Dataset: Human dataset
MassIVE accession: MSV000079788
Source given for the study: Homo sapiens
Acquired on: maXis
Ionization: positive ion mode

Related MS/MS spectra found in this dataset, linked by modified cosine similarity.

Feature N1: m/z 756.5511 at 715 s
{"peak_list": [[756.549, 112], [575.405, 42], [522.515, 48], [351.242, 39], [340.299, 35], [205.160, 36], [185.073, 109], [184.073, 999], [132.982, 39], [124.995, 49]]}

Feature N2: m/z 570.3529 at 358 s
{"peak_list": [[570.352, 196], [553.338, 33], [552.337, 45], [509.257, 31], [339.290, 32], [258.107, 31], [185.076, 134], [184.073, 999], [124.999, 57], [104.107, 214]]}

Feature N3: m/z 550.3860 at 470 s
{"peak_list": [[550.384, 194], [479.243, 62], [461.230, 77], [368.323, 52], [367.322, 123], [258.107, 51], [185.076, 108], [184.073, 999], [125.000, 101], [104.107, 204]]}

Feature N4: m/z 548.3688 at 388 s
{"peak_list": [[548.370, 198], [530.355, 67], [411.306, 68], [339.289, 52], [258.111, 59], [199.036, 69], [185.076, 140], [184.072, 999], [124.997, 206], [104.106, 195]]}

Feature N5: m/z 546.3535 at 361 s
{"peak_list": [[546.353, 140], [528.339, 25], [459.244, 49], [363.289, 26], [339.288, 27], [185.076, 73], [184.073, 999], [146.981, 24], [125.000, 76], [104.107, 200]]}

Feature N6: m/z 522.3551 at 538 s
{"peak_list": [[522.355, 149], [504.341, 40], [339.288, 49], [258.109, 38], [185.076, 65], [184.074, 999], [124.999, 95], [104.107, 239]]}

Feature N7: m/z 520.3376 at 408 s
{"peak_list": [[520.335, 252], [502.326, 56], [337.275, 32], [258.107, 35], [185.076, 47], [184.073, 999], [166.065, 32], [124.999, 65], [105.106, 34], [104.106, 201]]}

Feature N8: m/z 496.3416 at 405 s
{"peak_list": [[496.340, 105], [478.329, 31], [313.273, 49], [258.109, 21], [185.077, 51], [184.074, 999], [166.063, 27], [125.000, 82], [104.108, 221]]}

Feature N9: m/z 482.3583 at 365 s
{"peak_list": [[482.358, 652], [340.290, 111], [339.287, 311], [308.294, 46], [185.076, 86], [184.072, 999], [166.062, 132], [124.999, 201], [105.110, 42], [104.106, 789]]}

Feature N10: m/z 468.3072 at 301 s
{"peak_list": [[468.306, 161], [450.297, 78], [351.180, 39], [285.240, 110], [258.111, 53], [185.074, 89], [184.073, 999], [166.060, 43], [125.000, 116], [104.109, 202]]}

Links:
N8 to N6: +26.013, +C2H2
N6 to N5: +23.998, +C2
N7 to N6: +2.017, +H2
N9 to N6: +39.997, +C2O
N6 to N3: +28.031, +C2H4
N6 to N2: +47.998, +C4
N10 to N6: +54.048, +C4H6
N6 to N4: +26.014, +C2H2
N6 to N1: +234.196, +C16H26O

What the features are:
N6: Main product ions: 339.288 C21H39O3+, 124.999 C2H6O4P+, 104.107 C5H14NO+. LPC 18:1, C26H52NO7P, [M+H]+; lysophosphatidylcholine by its class-specific fragments. The chain is known only by its carbons and double bonds.
N8: The ion is C24H51NO7P+. Class: Glycerophospholipids.
N5: Likely formula C28H52NO7P ([M+H]+, ion C28H53NO7P+). Class: Glycerophospholipids.
N7: lysophosphatidylcholine; LPC 18:2; C26H50NO7P; [M+H]+. Double-bond position and branching are not determined.
N9: Level 3: C24H52NO6P | [M+H]+ | LPC O-16:0 or isomer. (ether lysophosphatidylcholine)
N3: Assigned ions: 367.322 C23H43O3+, 258.107 C8H21NO6P+, 125.000 C2H6O4P+, 104.107 C5H14NO+. LPC 20:1, C28H56NO7P, [M+H]+; lysophosphatidylcholine by its class-specific fragments. The chain is known only by its carbons and double bonds.
N2: [M+H]+ of LPC 22:5, C30H52NO7P (rule-based lipid annotation). The chain is known only by its carbons and double bonds.
N10: Assigned ions: 285.240 C17H33O3+, 184.073 C5H15NO4P+, 125.000 C2H6O4P+. The ion is C22H47NO7P+. Class: Glycerophospholipids. Estimated probability 1.00.
N4: Main product ions: 530.355 C28H53NO6P+, 339.289 C21H39O3+, 199.036 C5H12O6P+, 104.106 C5H14NO+. lysophosphatidylcholine; LPC 20:2; C28H54NO7P; [M+H]+.
N1: phosphatidylcholine; PC 34:3; C42H78NO8P; [M+H]+. Sum composition; the individual chains are not resolved.
